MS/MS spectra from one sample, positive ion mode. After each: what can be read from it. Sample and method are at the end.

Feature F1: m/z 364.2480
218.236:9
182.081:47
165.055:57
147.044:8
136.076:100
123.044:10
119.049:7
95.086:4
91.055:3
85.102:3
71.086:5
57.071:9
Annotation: N-Dodecanoyl-L-Tyrosine, C21H33NO4, [M+H]+, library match (level 2). SMILES CCCCCCCCCCCC(=O)NC(Cc1ccc(O)cc1)C(=O)O Chain, branch and double-bond positions are not determined. Belongs to Organic acids and derivatives / Carboxylic acids and derivatives. RT = 5.5 min.
Assigned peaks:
  182.081: C9H12NO3+
  165.055: C9H9O3+
  147.044: C9H7O2+
  136.076: C8H10NO+
  123.044: C7H7O2+
  119.049: C8H7O+
  95.086: C7H11+
  91.055: C7H7+
  85.102: C6H13+
  71.086: C5H11+
  57.071: C4H9+

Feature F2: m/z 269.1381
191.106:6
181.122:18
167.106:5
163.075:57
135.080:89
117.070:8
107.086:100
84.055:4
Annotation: Ion formula C14H21O5+; adduct and structure open. Confidence 1.00. RT = 5.0 min.
Assigned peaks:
  191.106: C12H15O2+ loss of C2H6O3
  181.122: C11H17O2+ loss of C3H4O3
  163.075: C10H11O2+
  135.080: C9H11O+
  117.070: C9H9+
  107.086: C8H11+

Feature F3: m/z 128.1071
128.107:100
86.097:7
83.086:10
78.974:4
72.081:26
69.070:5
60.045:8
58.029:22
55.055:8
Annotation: Ion formula C7H14NO+; adduct and structure open. Confidence 0.97. RT = 5.2 min.
Assigned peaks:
  128.107: precursor
  86.097: C5H12N+ loss of C2H2O
  83.086: C6H11+ loss of CH3NO
  72.081: C4H10N+ loss of C3H4O
  69.070: C5H9+ loss of C2H5NO
  60.045: C2H6NO+ loss of C5H8
  58.029: C2H4NO+ loss of C5H10
  55.055: C4H7+ loss of C3H7NO

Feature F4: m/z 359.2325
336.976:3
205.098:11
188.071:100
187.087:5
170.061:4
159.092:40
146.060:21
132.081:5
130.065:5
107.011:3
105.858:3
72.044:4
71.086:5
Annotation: C10:0 N-Acyl Tryptophan, C21H30N2O3, [M+H]+, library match (level 2). SMILES CCCCCCCCCC(=O)NC(Cc1c[nH]c2ccccc12)C(=O)O. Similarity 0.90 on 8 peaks. RT = 5.5 min.
Assigned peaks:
  205.098: C11H13N2O2+ from *NC(Cc1c[nH]c2ccccc12)C(=O)O
  188.071: C11H10NO2+ from *C(Cc1c[nH]c2ccccc12)C(=O)O
  187.087: C11H11N2O+
  170.061: C11H8NO+
  159.092: C10H11N2+ tryptophan immonium
  146.060: C9H8NO+
  132.081: C9H10N+ from *Cc1c[nH]c2ccccc12
  130.065: C9H8N+ indolylmethyl (quinolinium)

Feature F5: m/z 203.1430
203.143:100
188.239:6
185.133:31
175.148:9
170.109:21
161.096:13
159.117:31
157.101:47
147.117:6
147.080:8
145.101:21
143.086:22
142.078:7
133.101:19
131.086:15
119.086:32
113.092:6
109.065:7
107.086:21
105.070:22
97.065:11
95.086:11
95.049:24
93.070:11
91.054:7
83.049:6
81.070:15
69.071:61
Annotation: Ion formula C14H19O+; adduct and structure open. Confidence 1.00. RT = 5.4 min.
Assigned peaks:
  203.143: precursor
  185.133: C14H17+ loss of H2O
  175.148: C13H19+ loss of CO
  170.109: C13H14+•
  161.096: C11H13O+ loss of C3H6
  159.117: C12H15+ loss of C2H4O
  157.101: C12H13+ loss of C2H6O
  147.117: C11H15+ loss of C3H4O
  147.080: C10H11O+ loss of C4H8
  145.101: C11H13+ loss of C3H6O
  143.086: C11H11+ loss of C3H8O
  142.078: C11H10+•
  133.101: C10H13+ loss of C4H6O
  131.086: C10H11+ loss of C4H8O
  119.086: C9H11+ loss of C5H8O
  109.065: C7H9O+ loss of C7H10
  107.086: C8H11+ loss of C6H8O
  105.070: C8H9+ loss of C6H10O
  97.065: C6H9O+
  95.086: C7H11+
  95.049: C6H7O+
  93.070: C7H9+
  91.054: C7H7+
  83.049: C5H7O+
  81.070: C6H9+
  69.071: C5H9+

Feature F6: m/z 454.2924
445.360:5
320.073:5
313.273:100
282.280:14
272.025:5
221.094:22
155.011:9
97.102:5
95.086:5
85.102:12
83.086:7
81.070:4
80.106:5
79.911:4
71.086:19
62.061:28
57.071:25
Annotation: lysophosphatidylethanolamine; LPE 16:0; C21H44NO7P; [M+H]+. RT = 5.5 min.
Assigned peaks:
  313.273: C19H37O3+
  282.280: C18H36NO+
  221.094: C9H18O4P+
  155.011: C3H8O5P+
  97.102: C7H13+
  95.086: C7H11+
  85.102: C6H13+
  83.086: C6H11+
  81.070: C6H9+
  71.086: C5H11+
  62.061: C2H8NO+
  57.071: C4H9+

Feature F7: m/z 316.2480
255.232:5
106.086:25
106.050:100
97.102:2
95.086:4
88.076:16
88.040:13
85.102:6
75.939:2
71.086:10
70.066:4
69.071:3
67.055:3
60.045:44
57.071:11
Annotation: [M+H]+ of C17H33NO4; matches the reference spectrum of CCCCCCCCCCCCCC(=O)NC(CO)C(=O)O. The spectrum does not place double bonds or branches. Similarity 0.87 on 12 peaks. RT = 5.6 min.
Assigned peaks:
  106.086: C4H12NO2+
  106.050: C3H8NO3+
  97.102: C7H13+
  95.086: C7H11+
  88.076: C4H10NO+
  88.040: C3H6NO2+
  85.102: C6H13+
  71.086: C5H11+
  69.071: C5H9+
  67.055: C5H7+
  60.045: C2H6NO+
  57.071: C4H9+

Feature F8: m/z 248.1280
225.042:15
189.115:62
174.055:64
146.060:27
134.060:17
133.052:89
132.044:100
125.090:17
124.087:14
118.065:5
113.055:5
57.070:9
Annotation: C14H18NO3+; most likely C14H17NO3 as [M+H]+. No structure assigned. Confidence 0.95. RT = 5.5 min.
Possible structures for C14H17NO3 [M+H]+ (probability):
  2-[1-(2-methylpropyl)indol-4-yl]oxyacetic acid, CC(C)Cn1ccc2c(OCC(=O)O)cccc21, p=5%
  tert-butyl 5-methoxy-1H-indole-3-carboxylate, COc1ccc2[nH]cc(C(=O)OC(C)(C)C)c2c1, p=5%
  other, p=90%
Assigned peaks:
  189.115: C12H15NO+•
  174.055: C10H8NO2+ loss of C4H10O
  146.060: C9H8NO+
  134.060: C8H8NO+
  133.052: C8H7NO+•
  132.044: C8H6NO+
  118.065: C8H8N+
  57.070: C4H9+

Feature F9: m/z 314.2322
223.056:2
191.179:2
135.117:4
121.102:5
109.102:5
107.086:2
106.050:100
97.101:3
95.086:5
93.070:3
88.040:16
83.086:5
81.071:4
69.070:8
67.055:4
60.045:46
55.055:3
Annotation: Ion formula C17H32NO4+; adduct and structure open. Likely class: Carboxylic acids and derivatives. Confidence 0.99. RT = 5.3 min.
Assigned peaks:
  121.102: C9H13+
  109.102: C8H13+
  106.050: C3H8NO3+
  95.086: C7H11+
  88.040: C3H6NO2+
  83.086: C6H11+
  69.070: C5H9+
  67.055: C5H7+
  60.045: C2H6NO+

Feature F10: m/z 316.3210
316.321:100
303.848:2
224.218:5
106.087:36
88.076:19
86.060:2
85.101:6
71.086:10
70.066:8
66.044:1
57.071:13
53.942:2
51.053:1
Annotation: Ion formula C19H42NO2+; adduct and structure open. Confidence 1.00. RT = 4.8 min.
Assigned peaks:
  316.321: precursor
  85.101: C6H13+
  71.086: C5H11+
  57.071: C4H9+

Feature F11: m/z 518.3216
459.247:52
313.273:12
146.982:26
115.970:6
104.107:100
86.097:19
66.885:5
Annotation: LPC 16:0, C24H50NO7P, [M+Na]+ (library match). (lysophosphatidylcholine). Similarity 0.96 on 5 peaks. RT = 5.5 min.
Assigned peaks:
  146.982: C2H5NaO4P+
  104.107: C5H14NO+
  86.097: C5H12N+

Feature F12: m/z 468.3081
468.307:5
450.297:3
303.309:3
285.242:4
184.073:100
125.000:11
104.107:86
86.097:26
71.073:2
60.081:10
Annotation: lysophosphatidylcholine; LPC 14:0; C22H46NO7P; [M+H]+. RT = 5.1 min.
Assigned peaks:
  468.307: precursor
  184.073: C5H15NO4P+
  125.000: C2H6O4P+
  104.107: C5H14NO+
  86.097: C5H12N+
  60.081: C3H10N+

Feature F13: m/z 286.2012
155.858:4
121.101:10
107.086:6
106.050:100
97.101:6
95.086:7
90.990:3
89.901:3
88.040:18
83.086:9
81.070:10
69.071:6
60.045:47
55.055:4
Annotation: Ion formula C15H28NO4+; adduct and structure open. Likely class: Carboxylic acids and derivatives. Confidence 1.00. RT = 4.7 min.
Assigned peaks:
  121.101: C9H13+
  107.086: C8H11+
  106.050: C3H8NO3+
  97.101: C7H13+
  95.086: C7H11+
  88.040: C3H6NO2+
  83.086: C6H11+
  81.070: C6H9+
  69.071: C5H9+
  60.045: C2H6NO+
  55.055: C4H7+

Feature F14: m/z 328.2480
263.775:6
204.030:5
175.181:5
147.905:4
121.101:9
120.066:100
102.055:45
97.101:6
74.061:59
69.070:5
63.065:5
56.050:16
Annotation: Lipid FA 14:1 amide of threonine (C18H33NO4, [M+H]+); chains and positions are not fixed. Confidence 0.92. RT = 5.5 min.
Assigned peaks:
  121.101: C9H13+
  120.066: C4H10NO3+
  102.055: C4H8NO2+
  97.101: C7H13+
  74.061: C3H8NO+
  69.070: C5H9+
  56.050: C3H6N+

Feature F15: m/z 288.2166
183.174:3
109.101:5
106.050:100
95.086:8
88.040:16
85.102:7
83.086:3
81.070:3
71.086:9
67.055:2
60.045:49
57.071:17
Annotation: [M+H]+ of C15H29NO4; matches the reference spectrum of CCCCCCCCCCCC(=O)NC(CO)C(=O)O. Branching and double-bond position are not determined by this spectrum. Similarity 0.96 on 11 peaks. RT = 5.1 min.
Assigned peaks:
  109.101: C8H13+
  106.050: C3H8NO3+
  95.086: C7H11+
  88.040: C3H6NO2+
  85.102: C6H13+
  83.086: C6H11+
  81.070: C6H9+
  71.086: C5H11+
  67.055: C5H7+
  60.045: C2H6NO+
  57.071: C4H9+

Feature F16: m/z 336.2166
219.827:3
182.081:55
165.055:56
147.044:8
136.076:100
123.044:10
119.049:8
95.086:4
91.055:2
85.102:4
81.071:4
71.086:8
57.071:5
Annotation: C10:0 N-Acyl Tyrosine, C19H29NO4, [M+H]+, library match (level 2). SMILES CCCCCCCCCC(=O)NC(Cc1ccc(O)cc1)C(=O)O. Compound class: Organic acids and derivatives / Carboxylic acids and derivatives. RT = 5.0 min.
Assigned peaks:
  182.081: C9H12NO3+ from *NC(Cc1ccc(O)cc1)C(=O)O
  165.055: C9H9O3+ from *C(Cc1ccc(O)cc1)C(=O)O
  147.044: C9H7O2+
  136.076: C8H10NO+ tyrosine immonium
  123.044: C7H7O2+
  119.049: C8H7O+
  95.086: C7H11+
  91.055: C7H7+ benzyl/tropylium
  85.102: C6H13+ from *CCCCCC
  81.071: C6H9+
  71.086: C5H11+ from *CCCCC
  57.071: C4H9+ from *CCCC

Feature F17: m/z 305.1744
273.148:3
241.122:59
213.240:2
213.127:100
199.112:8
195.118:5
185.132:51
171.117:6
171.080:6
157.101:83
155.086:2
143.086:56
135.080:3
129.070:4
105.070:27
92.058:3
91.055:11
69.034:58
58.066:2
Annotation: Ion formula C18H25O4+; adduct and structure open. Confidence 0.99. RT = 5.6 min.
Assigned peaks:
  241.122: C16H17O2+ loss of C2H8O2
  213.127: C15H17O+ loss of C3H8O3
  199.112: C14H15O+
  195.118: C15H15+
  185.132: C14H17+
  171.117: C13H15+
  171.080: C12H11O+
  157.101: C12H13+
  143.086: C11H11+
  129.070: C10H9+
  105.070: C8H9+
  91.055: C7H7+
  69.034: C4H5O+

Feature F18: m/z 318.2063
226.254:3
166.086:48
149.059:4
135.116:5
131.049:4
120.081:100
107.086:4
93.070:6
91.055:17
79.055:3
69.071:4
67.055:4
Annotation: Ion formula C19H28NO3+; adduct and structure open. Likely class: Carboxylic acids and derivatives. Confidence 1.00. RT = 5.4 min.
Assigned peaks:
  166.086: C9H12NO2+
  135.116: C10H15+
  120.081: C8H10N+
  107.086: C8H11+
  93.070: C7H9+
  91.055: C7H7+
  67.055: C5H7+

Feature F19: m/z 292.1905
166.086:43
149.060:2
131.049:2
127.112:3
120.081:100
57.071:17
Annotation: Phe-C8:0, C17H25NO3, [M+H]+, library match (level 2). SMILES CCCCCCCC(=O)NC(Cc1ccccc1)C(=O)O. RT = 5.0 min.
Assigned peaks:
  166.086: C9H12NO2+ from *NC(Cc1ccccc1)C(=O)O
  149.060: C9H9O2+ from *C(Cc1ccccc1)C(=O)O
  131.049: C9H7O+
  127.112: C8H15O+ from *C(=O)CCCCCCC
  120.081: C8H10N+ phenylalanine immonium
  57.071: C4H9+ from *CCCC

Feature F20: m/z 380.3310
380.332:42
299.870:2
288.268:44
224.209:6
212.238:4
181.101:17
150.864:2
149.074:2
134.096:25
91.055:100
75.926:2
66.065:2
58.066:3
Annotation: C27H42N+; most likely C27H42N as [M]+. No structure assigned. Likely class: Benzene and substituted derivatives. Confidence 0.98. RT = 5.4 min.
Possible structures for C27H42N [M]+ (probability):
  dibenzyl-dodecyl-methylazanium, CCCCCCCCCCCC[N+](C)(Cc1ccccc1)Cc1ccccc1, p=48%
  other, p=52%
Assigned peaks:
  380.332: precursor
  181.101: C14H13+
  134.096: C9H12N+
  91.055: C7H7+

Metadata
Listed for the study as a whole: Botrytis cinerea, Bacillus subtilis
Acquired on: Q Exactive HF
Method: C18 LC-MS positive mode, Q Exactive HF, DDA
Dataset: Botrytis-Bacillus - Interaction
